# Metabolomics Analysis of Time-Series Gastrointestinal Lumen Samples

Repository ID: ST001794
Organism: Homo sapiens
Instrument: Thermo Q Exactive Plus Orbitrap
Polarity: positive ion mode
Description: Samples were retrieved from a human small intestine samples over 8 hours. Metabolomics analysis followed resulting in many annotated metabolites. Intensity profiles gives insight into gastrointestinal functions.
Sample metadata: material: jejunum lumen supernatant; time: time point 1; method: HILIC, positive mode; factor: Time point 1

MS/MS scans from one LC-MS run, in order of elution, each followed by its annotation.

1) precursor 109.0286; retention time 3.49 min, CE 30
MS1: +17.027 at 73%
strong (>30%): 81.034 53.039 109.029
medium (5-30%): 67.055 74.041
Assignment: Composition C6H5O2+; not identified further. Possibly formed in the source.
Peaks: m/z 109.029 precursor; m/z 81.034 C5H5O+ (CO lost); m/z 53.039 C4H5+ (C2O2 lost)

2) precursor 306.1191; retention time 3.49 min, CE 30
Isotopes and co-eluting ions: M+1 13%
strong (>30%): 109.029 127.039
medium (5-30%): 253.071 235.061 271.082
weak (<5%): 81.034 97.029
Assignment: Composition C12H20NO8+; not identified further.
Peaks: m/z 271.082 C12H15O7+ (H2O + NH3 lost); m/z 253.071 C12H13O6+ (2 H2O + NH3 lost); m/z 235.061 C12H11O5+ (H9NO3 lost); m/z 127.039 C6H7O3+ (C6H13NO5 lost); m/z 109.029 C6H5O2+ (C6H15NO6 lost)

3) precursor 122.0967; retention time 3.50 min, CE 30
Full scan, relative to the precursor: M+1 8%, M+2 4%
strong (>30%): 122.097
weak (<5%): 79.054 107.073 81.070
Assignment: Composition C8H12N+; not identified further.
Peaks: m/z 122.097 precursor; m/z 107.073 C7H9N+•; m/z 81.070 C6H9+ (C2H3N lost); m/z 79.054 C6H7+ (C2H5N lost)

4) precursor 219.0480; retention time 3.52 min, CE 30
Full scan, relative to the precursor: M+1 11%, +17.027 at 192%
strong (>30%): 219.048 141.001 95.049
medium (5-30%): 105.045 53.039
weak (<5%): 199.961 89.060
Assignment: Ion C12H11O2S+, likely [M+H]+ of C12H10O2S; structure open.
Peaks: m/z 219.048 precursor; m/z 141.001 C6H5O2S+ (C6H6 lost); m/z 95.049 C6H7O+ (C6H4OS lost); m/z 53.039 C4H5+ (C8H6O2S lost)
Possible structures for C12H10O2S [M+H]+ (probability): Diphenylsulfone, O=S(=O)(c1ccccc1)c1ccccc1 (0.45); other (0.55)

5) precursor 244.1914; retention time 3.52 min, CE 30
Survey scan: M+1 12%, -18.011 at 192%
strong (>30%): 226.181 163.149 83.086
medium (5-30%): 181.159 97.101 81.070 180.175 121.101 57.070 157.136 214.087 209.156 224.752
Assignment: Composition C13H26NO3+; not identified further.
Peaks: m/z 226.181 C13H24NO2+ (H2O lost); m/z 181.159 C12H21O+ (CH5NO2 lost); m/z 180.175 C12H22N+ (CH2O2 + H2O lost); m/z 163.149 C12H19+ (CH7NO3 lost); m/z 121.101 C9H13+ (C4H13NO3 lost); m/z 97.101 C7H13+ (C6H13NO3 lost); m/z 83.086 C6H11+ (C7H15NO3 lost); m/z 81.070 C6H9+ (C7H17NO3 lost); m/z 57.070 C4H9+ (C9H17NO3 lost)

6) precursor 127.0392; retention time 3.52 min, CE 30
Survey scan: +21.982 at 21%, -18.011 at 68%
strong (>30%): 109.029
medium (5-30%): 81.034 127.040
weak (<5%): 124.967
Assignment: Composition C6H7O3+; not identified further. Possibly formed in the source.
Peaks: m/z 127.040 precursor; m/z 109.029 C6H5O2+ (H2O lost); m/z 81.034 C5H5O+ (CH2O2 lost)

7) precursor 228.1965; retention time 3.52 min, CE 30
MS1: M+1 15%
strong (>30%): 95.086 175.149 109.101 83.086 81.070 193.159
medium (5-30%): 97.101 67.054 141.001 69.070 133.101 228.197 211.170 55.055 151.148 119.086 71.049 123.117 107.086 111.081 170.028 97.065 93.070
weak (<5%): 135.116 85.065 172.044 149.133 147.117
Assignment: Composition C13H26NO2+; not identified further. Likely class: Fatty Acyls.
Peaks: m/z 228.197 precursor; m/z 211.170 C13H23O2+ (NH3 lost); m/z 193.159 C13H21O+ (H2O + NH3 lost); m/z 175.149 C13H19+ (2 H2O + NH3 lost); m/z 151.148 C11H19+ (C2H7NO2 lost); m/z 149.133 C11H17+ (C2H9NO2 lost); m/z 147.117 C11H15+ (C2H11NO2 lost); m/z 135.116 C10H15+ (C3H11NO2 lost); m/z 133.101 C10H13+ (C3H13NO2 lost); m/z 123.117 C9H15+ (C4H11NO2 lost); m/z 119.086 C9H11+ (C4H15NO2 lost); m/z 111.081 C7H11O+ (C6H15NO lost); m/z 109.101 C8H13+ (C5H13NO2 lost); m/z 107.086 C8H11+ (C5H15NO2 lost); m/z 97.101 C7H13+ (C6H13NO2 lost); m/z 97.065 C6H9O+ (C7H17NO lost); m/z 95.086 C7H11+ (C6H15NO2 lost); m/z 93.070 C7H9+ (C6H17NO2 lost); m/z 85.065 C5H9O+ (C8H17NO lost); m/z 83.086 C6H11+ (C7H15NO2 lost); m/z 81.070 C6H9+ (C7H17NO2 lost); m/z 71.049 C4H7O+ (C9H19NO lost); m/z 69.070 C5H9+ (C8H17NO2 lost); m/z 67.054 C5H7+ (C8H19NO2 lost); m/z 55.055 C4H7+ (C9H19NO2 lost)

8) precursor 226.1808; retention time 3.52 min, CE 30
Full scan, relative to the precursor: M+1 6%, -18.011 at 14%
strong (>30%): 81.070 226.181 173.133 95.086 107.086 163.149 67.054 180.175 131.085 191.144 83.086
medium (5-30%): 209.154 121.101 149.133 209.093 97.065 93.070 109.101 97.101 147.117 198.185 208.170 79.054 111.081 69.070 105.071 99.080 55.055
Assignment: Composition C13H24NO2+; not identified further.
Peaks: m/z 226.181 precursor; m/z 209.154 C13H21O2+ (NH3 lost); m/z 208.170 C13H22NO+ (H2O lost); m/z 198.185 C12H24NO+ (CO lost); m/z 191.144 C13H19O+ (H2O + NH3 lost); m/z 180.175 C12H22N+ (CH2O2 lost); m/z 173.133 C13H17+ (2 H2O + NH3 lost); m/z 163.149 C12H19+ (CH5NO2 lost); m/z 149.133 C11H17+ (C2H7NO2 lost); m/z 147.117 C11H15+ (C2H9NO2 lost); m/z 131.085 C10H11+ (C3H13NO2 lost); m/z 121.101 C9H13+ (C4H11NO2 lost); m/z 111.081 C7H11O+ (C6H13NO lost); m/z 109.101 C8H13+ (C5H11NO2 lost); m/z 107.086 C8H11+ (C5H13NO2 lost); m/z 105.071 C8H9+ (C5H15NO2 lost); m/z 99.080 C6H11O+ (C7H13NO lost); m/z 97.101 C7H13+ (C6H11NO2 lost); m/z 97.065 C6H9O+ (C7H15NO lost); m/z 95.086 C7H11+ (C6H13NO2 lost); m/z 93.070 C7H9+ (C6H15NO2 lost); m/z 83.086 C6H11+ (C7H13NO2 lost); m/z 81.070 C6H9+ (C7H15NO2 lost); m/z 79.054 C6H7+ (C7H17NO2 lost); m/z 69.070 C5H9+ (C8H15NO2 lost); m/z 67.054 C5H7+ (C8H17NO2 lost); m/z 55.055 C4H7+ (C9H17NO2 lost)

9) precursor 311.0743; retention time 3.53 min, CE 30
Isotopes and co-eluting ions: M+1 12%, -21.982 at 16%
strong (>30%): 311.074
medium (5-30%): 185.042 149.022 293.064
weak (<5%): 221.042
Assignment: Ion C12H16NaO8+, likely [M+Na]+ of C12H16O8; structure open.
Peaks: m/z 311.074 precursor; m/z 293.064 C12H14NaO7+ (H2O lost); m/z 221.042 C9H10NaO5+ (C3H6O3 lost); m/z 185.042 C6H10NaO5+ (C6H6O3 lost); m/z 149.022 C6H6NaO3+ (C6H10O5 lost)
Possible structures for C12H16O8 [M+Na]+ (probability): Glucosylisomaltol, CC(=O)c1occc1OC1OC(CO)C(O)C(O)C1O (0.12); 2-(2,3-dihydroxyphenoxy)-6-(hydroxymethyl)oxane-3,4,5-triol, OCC1OC(Oc2cccc(O)c2O)C(O)C(O)C1O (0.08); Cc1occc(=O)c1OC1OC(CO)C(O)C(O)C1O (0.06); 2-(2,4-dihydroxyphenoxy)-6-(hydroxymethyl)oxane-3,4,5-triol, OCC1OC(Oc2ccc(O)cc2O)C(O)C(O)C1O (0.03); other (0.71)

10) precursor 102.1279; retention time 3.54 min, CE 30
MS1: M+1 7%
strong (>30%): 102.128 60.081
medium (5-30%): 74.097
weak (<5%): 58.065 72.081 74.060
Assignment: Composition C6H16N+; not identified further.
Peaks: m/z 102.128 precursor; m/z 74.097 C4H12N+ (C2H4 lost); m/z 60.081 C3H10N+ (C3H6 lost); m/z 58.065 C3H8N+ (C3H8 lost)

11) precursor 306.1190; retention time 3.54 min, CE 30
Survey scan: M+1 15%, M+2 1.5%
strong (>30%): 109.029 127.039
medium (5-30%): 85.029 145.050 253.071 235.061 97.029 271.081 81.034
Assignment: Composition C12H20NO8+; not identified further.
Peaks: m/z 271.081 C12H15O7+ (H2O + NH3 lost); m/z 253.071 C12H13O6+ (2 H2O + NH3 lost); m/z 235.061 C12H11O5+ (H9NO3 lost); m/z 145.050 C6H9O4+ (C6H11NO4 lost); m/z 127.039 C6H7O3+ (C6H13NO5 lost); m/z 109.029 C6H5O2+ (C6H15NO6 lost); m/z 97.029 C5H5O2+; m/z 85.029 C4H5O2+; m/z 81.034 C5H5O+

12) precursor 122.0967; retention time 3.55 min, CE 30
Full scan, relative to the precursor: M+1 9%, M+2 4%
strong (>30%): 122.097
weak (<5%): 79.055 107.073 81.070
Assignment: Composition C8H12N+; not identified further.
Peaks: m/z 122.097 precursor; m/z 107.073 C7H9N+•; m/z 81.070 C6H9+ (C2H3N lost); m/z 79.055 C6H7+ (C2H5N lost)

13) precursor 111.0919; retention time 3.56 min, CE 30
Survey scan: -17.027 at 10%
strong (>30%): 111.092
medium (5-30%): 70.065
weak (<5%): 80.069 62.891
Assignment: Composition C6H11N2+; not identified further.
Peaks: m/z 111.092 precursor; m/z 70.065 C4H8N+ (C2H3N lost)

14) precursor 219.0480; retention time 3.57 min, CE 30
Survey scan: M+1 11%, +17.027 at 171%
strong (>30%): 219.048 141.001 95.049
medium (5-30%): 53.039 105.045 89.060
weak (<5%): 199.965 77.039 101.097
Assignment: Ion C12H11O2S+, likely [M+H]+ of C12H10O2S; structure open.
Peaks: m/z 219.048 precursor; m/z 141.001 C6H5O2S+ (C6H6 lost); m/z 95.049 C6H7O+ (C6H4OS lost); m/z 53.039 C4H5+ (C8H6O2S lost)
Possible structures for C12H10O2S [M+H]+ (probability): Diphenylsulfone, O=S(=O)(c1ccccc1)c1ccccc1 (0.45); other (0.55)

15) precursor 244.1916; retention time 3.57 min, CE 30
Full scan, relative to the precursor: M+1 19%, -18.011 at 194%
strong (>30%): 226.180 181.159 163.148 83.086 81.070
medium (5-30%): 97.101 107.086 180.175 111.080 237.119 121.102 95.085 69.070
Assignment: Ion C13H26NO3+, likely [M+H]+ of C13H25NO3; structure open. Likely class: Fatty Acyls.
Peaks: m/z 226.180 C13H24NO2+ (H2O lost); m/z 181.159 C12H21O+ (CH5NO2 lost); m/z 180.175 C12H22N+ (CH2O2 + H2O lost); m/z 163.148 C12H19+ (CH7NO3 lost); m/z 121.102 C9H13+ (C4H13NO3 lost); m/z 111.080 C7H11O+ (C6H15NO2 lost); m/z 107.086 C8H11+ (C5H15NO3 lost); m/z 97.101 C7H13+ (C6H13NO3 lost); m/z 95.085 C7H11+ (C6H15NO3 lost); m/z 83.086 C6H11+ (C7H15NO3 lost); m/z 81.070 C6H9+ (C7H17NO3 lost); m/z 69.070 C5H9+ (C8H17NO3 lost)
Possible structures for C13H25NO3 [M+H]+ (probability): 12-formamidododecanoic acid, O=CNCCCCCCCCCCCC(=O)O (0.16); N-Undecanoylglycine, CCCCCCCCCCC(=O)NCC(=O)O (0.09); 13-amino-13-oxotridecanoic acid, NC(=O)CCCCCCCCCCCC(=O)O (in silico) (0.03); other (0.72)

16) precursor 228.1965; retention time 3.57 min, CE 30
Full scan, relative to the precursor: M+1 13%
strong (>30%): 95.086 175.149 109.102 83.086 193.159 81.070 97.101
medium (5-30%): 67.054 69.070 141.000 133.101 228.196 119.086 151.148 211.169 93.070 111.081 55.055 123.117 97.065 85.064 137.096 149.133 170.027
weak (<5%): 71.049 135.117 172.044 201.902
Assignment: Composition C13H26NO2+; not identified further.
Peaks: m/z 228.196 precursor; m/z 211.169 C13H23O2+ (NH3 lost); m/z 193.159 C13H21O+ (H2O + NH3 lost); m/z 175.149 C13H19+ (2 H2O + NH3 lost); m/z 151.148 C11H19+ (C2H7NO2 lost); m/z 149.133 C11H17+ (C2H9NO2 lost); m/z 135.117 C10H15+ (C3H11NO2 lost); m/z 133.101 C10H13+ (C3H13NO2 lost); m/z 123.117 C9H15+ (C4H11NO2 lost); m/z 119.086 C9H11+ (C4H15NO2 lost); m/z 111.081 C7H11O+ (C6H15NO lost); m/z 109.102 C8H13+ (C5H13NO2 lost); m/z 97.101 C7H13+ (C6H13NO2 lost); m/z 97.065 C6H9O+ (C7H17NO lost); m/z 95.086 C7H11+ (C6H15NO2 lost); m/z 93.070 C7H9+ (C6H17NO2 lost); m/z 85.064 C5H9O+ (C8H17NO lost); m/z 83.086 C6H11+ (C7H15NO2 lost); m/z 81.070 C6H9+ (C7H17NO2 lost); m/z 71.049 C4H7O+ (C9H19NO lost); m/z 69.070 C5H9+ (C8H17NO2 lost); m/z 67.054 C5H7+ (C8H19NO2 lost); m/z 55.055 C4H7+ (C9H19NO2 lost)

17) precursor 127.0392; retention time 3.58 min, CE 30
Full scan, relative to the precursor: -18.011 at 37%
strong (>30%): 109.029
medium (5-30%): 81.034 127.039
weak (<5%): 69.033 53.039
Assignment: Composition C6H7O3+; not identified further.
Peaks: m/z 127.039 precursor; m/z 109.029 C6H5O2+ (H2O lost); m/z 81.034 C5H5O+ (CH2O2 lost)

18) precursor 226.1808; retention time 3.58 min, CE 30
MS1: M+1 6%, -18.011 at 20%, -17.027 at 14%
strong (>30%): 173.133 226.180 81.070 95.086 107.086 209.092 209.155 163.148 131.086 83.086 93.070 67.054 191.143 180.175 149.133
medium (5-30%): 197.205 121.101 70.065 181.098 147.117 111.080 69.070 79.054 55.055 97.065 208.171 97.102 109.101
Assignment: Composition C13H24NO2+; not identified further.
Peaks: m/z 226.180 precursor; m/z 209.155 C13H21O2+ (NH3 lost); m/z 208.171 C13H22NO+ (H2O lost); m/z 191.143 C13H19O+ (H2O + NH3 lost); m/z 180.175 C12H22N+ (CH2O2 lost); m/z 173.133 C13H17+ (2 H2O + NH3 lost); m/z 163.148 C12H19+ (CH5NO2 lost); m/z 149.133 C11H17+ (C2H7NO2 lost); m/z 147.117 C11H15+ (C2H9NO2 lost); m/z 131.086 C10H11+ (C3H13NO2 lost); m/z 121.101 C9H13+ (C4H11NO2 lost); m/z 111.080 C7H11O+ (C6H13NO lost); m/z 109.101 C8H13+ (C5H11NO2 lost); m/z 107.086 C8H11+ (C5H13NO2 lost); m/z 97.102 C7H13+ (C6H11NO2 lost); m/z 97.065 C6H9O+ (C7H15NO lost); m/z 95.086 C7H11+ (C6H13NO2 lost); m/z 93.070 C7H9+ (C6H15NO2 lost); m/z 83.086 C6H11+ (C7H13NO2 lost); m/z 81.070 C6H9+ (C7H15NO2 lost); m/z 79.054 C6H7+ (C7H17NO2 lost); m/z 70.065 C4H8N+ (C9H16O2 lost); m/z 69.070 C5H9+ (C8H15NO2 lost); m/z 67.054 C5H7+ (C8H17NO2 lost); m/z 55.055 C4H7+ (C9H17NO2 lost)

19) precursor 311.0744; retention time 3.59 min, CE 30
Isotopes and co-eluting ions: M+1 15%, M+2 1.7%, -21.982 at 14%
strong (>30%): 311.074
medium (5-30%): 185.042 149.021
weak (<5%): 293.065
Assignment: Ion C12H16NaO8+, likely [M+Na]+ of C12H16O8; structure open.
Peaks: m/z 311.074 precursor; m/z 293.065 C12H14NaO7+ (H2O lost); m/z 185.042 C6H10NaO5+ (C6H6O3 lost); m/z 149.021 C6H6NaO3+ (C6H10O5 lost)
Possible structures for C12H16O8 [M+Na]+ (probability): Glucosylisomaltol, CC(=O)c1occc1OC1OC(CO)C(O)C(O)C1O (0.12); 2-(2,3-dihydroxyphenoxy)-6-(hydroxymethyl)oxane-3,4,5-triol, OCC1OC(Oc2cccc(O)c2O)C(O)C(O)C1O (0.08); Cc1occc(=O)c1OC1OC(CO)C(O)C(O)C1O (0.06); 2-(2,4-dihydroxyphenoxy)-6-(hydroxymethyl)oxane-3,4,5-triol, OCC1OC(Oc2ccc(O)cc2O)C(O)C(O)C1O (0.03); other (0.71)

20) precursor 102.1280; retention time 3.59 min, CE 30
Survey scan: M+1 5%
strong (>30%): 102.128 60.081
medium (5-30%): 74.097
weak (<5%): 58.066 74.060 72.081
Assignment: Composition C6H16N+; not identified further.
Peaks: m/z 102.128 precursor; m/z 74.097 C4H12N+ (C2H4 lost); m/z 60.081 C3H10N+ (C3H6 lost); m/z 58.066 C3H8N+ (C3H8 lost)
